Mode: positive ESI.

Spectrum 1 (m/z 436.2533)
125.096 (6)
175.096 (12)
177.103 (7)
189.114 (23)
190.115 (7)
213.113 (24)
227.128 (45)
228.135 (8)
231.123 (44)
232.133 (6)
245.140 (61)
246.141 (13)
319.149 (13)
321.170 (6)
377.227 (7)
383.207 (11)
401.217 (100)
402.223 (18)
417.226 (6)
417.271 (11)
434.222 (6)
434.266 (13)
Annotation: Ion formula C20H38NO9+; adduct and structure open. Retention 4.3 min.
Annotated peaks: 125.096: C8H13O+; 175.096: C8H15O4+; 189.114: C12H15NO+•; 213.113: C11H17O4+; 227.128: C12H19O4+; 231.123: C11H19O5+; 232.133: C14H18NO2+; 245.140: C12H21O5+; 321.170: C18H25O5+; 383.207: C20H31O7+ (2 H2O + NH3 lost); 401.217: C20H33O8+ (H2O + NH3 lost)

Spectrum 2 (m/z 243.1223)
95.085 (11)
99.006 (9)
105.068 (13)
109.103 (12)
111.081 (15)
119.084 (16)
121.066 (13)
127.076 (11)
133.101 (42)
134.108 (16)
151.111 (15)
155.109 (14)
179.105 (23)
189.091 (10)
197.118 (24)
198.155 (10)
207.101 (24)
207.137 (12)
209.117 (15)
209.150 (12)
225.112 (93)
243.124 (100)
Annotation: Ion C12H19O5+, likely [M+H]+ of C12H18O5; structure open. Retention 3.6 min.
Annotated peaks: 95.085: C7H11+; 111.081: C7H11O+; 127.076: C7H11O2+; 133.101: C10H13+; 134.108: C10H14+•; 151.111: C10H15O+ (C2H4O4 lost); 189.091: C12H13O2+ (3 H2O lost); 197.118: C11H17O3+ (CH2O2 lost); 207.101: C12H15O3+ (2 H2O lost); 225.112: C12H17O4+ (H2O lost); 243.124: C12H19O5+ precursor

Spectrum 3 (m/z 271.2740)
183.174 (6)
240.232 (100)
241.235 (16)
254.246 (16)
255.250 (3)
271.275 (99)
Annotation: Ion C16H35N2O+, likely [M+H]+ of C16H34N2O; structure open. Retention 4.8 min.
Annotated peaks: 183.174: C12H23O+ (C4H12N2 lost); 240.232: C15H30NO+ (CH5N lost); 254.246: C16H32NO+ (NH3 lost); 271.275: C16H35N2O+ precursor
Candidates for C16H34N2O [M+H]+, with the chance of each: N-[3-(methylamino)propyl]dodecanamide, CCCCCCCCCCCC(=O)NCCCNC (30%); N-(3-aminopropyl)-N-methyldodecanamide, CCCCCCCCCCCC(=O)N(C)CCCN (7%); none of these (63%)

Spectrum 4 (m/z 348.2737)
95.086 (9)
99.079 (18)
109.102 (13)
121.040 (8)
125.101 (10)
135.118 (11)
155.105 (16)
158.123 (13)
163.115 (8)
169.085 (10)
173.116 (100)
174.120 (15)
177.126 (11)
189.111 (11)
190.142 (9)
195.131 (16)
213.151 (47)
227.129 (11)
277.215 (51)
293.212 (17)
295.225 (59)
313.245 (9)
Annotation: Ion C18H38NO5+, likely [M+NH4]+ of C18H34O5; structure open. Class: Fatty Acyls. Retention 4.4 min.
Annotated peaks: 95.086: C7H11+; 99.079: C6H11O+; 135.118: C10H15+; 169.085: C9H13O3+; 173.116: C9H17O3+; 189.111: C9H17O4+; 277.215: C18H29O2+ (H9NO3 lost); 295.225: C18H31O3+ (2 H2O + NH3 lost)

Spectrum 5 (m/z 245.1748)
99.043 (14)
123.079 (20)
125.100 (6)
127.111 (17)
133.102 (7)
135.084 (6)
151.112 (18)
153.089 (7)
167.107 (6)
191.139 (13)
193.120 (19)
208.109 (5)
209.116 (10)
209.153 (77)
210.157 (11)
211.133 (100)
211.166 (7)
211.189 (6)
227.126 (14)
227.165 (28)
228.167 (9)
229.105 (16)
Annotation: Ion formula C13H25O4+; adduct and structure open. Retention 2.9 min.
Annotated peaks: 99.043: C5H7O2+; 123.079: C8H11O+; 127.111: C8H15O+; 133.102: C10H13+; 151.112: C10H15O+ (C3H10O3 lost); 167.107: C10H15O2+ (C3H10O2 lost); 209.153: C13H21O2+ (2 H2O lost); 211.133: C12H19O3+ (CH6O lost); 227.165: C13H23O3+ (H2O lost)

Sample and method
Organism listed for the study: Homo sapiens
MS platform: maXis
Preparation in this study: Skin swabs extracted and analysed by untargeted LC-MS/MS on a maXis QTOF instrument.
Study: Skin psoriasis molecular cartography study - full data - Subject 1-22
Keywords: Skin, Psoriasis
